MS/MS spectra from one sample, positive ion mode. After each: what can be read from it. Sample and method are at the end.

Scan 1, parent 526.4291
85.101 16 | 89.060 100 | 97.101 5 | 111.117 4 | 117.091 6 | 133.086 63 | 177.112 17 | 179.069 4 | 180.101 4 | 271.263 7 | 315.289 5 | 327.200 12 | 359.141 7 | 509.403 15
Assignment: Likely formula C27H56O8 ([M+NH4]+, ion C27H60NO8+). Class: Organooxygen compounds. Estimated probability 0.95. RT = 366 s.
Annotated peaks: 85.101 = C6H13+ | 97.101 = C7H13+ | 117.091 = C6H13O2+ | 180.101 = C10H14NO2+ | 271.263 = C17H35O2+ | 327.200 = C14H31O8+ (loss of C13H29N) | 509.403 = C27H57O8+ (loss of NH3)
Structure candidates for C27H56O8 [M+NH4]+, most likely first: CCCCCCCCCCCCCOCCOCCOCCOCCOCCOCCOCCO: 0.19 | CCCCCCCCCCCC(C)OCCOCCOCCOCCOCCOCCOCCO (in silico): 0.10 | not listed: 0.71

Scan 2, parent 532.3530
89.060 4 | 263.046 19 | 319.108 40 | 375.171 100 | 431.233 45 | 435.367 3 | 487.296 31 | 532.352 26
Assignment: Unknown. RT = 366 s

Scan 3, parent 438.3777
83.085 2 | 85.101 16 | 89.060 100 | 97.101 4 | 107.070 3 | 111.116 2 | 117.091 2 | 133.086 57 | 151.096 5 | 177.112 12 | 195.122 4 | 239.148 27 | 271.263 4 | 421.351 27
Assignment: Likely formula C23H48O6 ([M+NH4]+, ion C23H52NO6+). Class: Organooxygen compounds. Estimated probability 0.99. RT = 368 s.
Annotated peaks: 85.101 = C6H13+ | 151.096 = C6H15O4+ | 239.148 = C10H23O6+ (loss of C13H29N) | 421.351 = C23H49O6+ (loss of NH3)
Structure candidates for C23H48O6 [M+NH4]+, most likely first: 2-[2-[2-[2-(2-tridecoxyethoxy)ethoxy]ethoxy]ethoxy]ethanol, CCCCCCCCCCCCCOCCOCCOCCOCCOCCO: 0.30 | not listed: 0.70

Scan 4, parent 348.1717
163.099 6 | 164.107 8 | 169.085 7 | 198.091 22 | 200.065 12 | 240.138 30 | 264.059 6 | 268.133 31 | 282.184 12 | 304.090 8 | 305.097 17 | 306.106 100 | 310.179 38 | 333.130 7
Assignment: Not annotated. RT = 368 s

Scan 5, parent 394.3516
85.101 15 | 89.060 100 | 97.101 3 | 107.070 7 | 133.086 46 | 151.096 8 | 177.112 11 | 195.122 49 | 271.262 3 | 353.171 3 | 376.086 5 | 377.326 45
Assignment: Likely formula C21H44O5 ([M+NH4]+, ion C21H48NO5+). Class: Organooxygen compounds. Estimated probability 0.98. RT = 369 s.
Annotated peaks: 85.101 = C6H13+ | 107.070 = C4H11O3+ | 151.096 = C6H15O4+ | 195.122 = C8H19O5+ (loss of C13H29N) | 377.326 = C21H45O5+ (loss of NH3)
Structure candidates for C21H44O5 [M+NH4]+, most likely first: 2-[2-[2-(2-tridecoxyethoxy)ethoxy]ethoxy]ethanol, CCCCCCCCCCCCCOCCOCCOCCOCCO: 0.39 | 2-[2-[2-[2-(11-methyldodecoxy)ethoxy]ethoxy]ethoxy]ethanol, CC(C)CCCCCCCCCCOCCOCCOCCOCCO: 0.11 | CCCCCCCCCC(C)CCOCCOCCOCCOCCO (in silico): 0.03 | not listed: 0.47

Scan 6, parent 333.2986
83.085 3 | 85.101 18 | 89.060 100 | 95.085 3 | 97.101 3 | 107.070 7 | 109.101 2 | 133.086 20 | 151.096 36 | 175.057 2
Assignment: Composition C19H41O4+; not identified further. Class: Organooxygen compounds. Estimated probability 1.00. RT = 370 s.
Annotated peaks: 85.101 = C6H13+ | 107.070 = C4H11O3+ | 151.096 = C6H15O4+ (loss of C13H26)

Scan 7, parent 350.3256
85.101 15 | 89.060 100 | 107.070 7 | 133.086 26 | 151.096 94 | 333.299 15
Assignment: Likely formula C19H40O4 ([M+NH4]+, ion C19H44NO4+). Class: Organooxygen compounds. Estimated probability 0.93. RT = 370 s.
Annotated peaks: 85.101 = C6H13+ | 107.070 = C4H11O3+ | 151.096 = C6H15O4+ (loss of C13H29N) | 333.299 = C19H41O4+ (loss of NH3)
Structure candidates for C19H40O4 [M+NH4]+, most likely first: 2-[2-(2-tridecoxyethoxy)ethoxy]ethanol, CCCCCCCCCCCCCOCCOCCOCCO: 0.50 | 2-[2-(2-tridecan-2-yloxyethoxy)ethoxy]ethanol, CCCCCCCCCCCC(C)OCCOCCOCCO: 0.09 | not listed: 0.41

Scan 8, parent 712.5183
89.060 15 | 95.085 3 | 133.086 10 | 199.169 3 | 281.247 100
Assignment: Likely formula C36H70O12 ([M+NH4]+, ion C36H74NO12+). Class: Fatty Acyls. Estimated probability 0.97. RT = 371 s.
Annotated peaks: 89.060 = C4H9O2+ | 133.086 = C6H13O3+ | 281.247 = C18H33O2+
Structure candidates for C36H70O12 [M+NH4]+, most likely first: CCCCCCC(O)CC=CCCCCCCCC(=O)OCCOCCOCCOCCOCCOCCOCCOCCOCCO (in silico): 0.07 | CCCCCCC=CCCCCCCCC(=O)OCCOCCOCCOCCOCCOCCOCCOCCOCCOCCO (in silico): 0.03 | not listed: 0.90

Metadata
Source: Homo sapiens
Mass spectrometer: Q Exactive
Sample metadata: clinical group: no disease reported; material: tooth powder; extract: methanol-water (1:1); method: C18 reverse phase, ESI positive, Q Exactive
Data set: phase2 1000 teeth
Keywords: Teeth, Stains
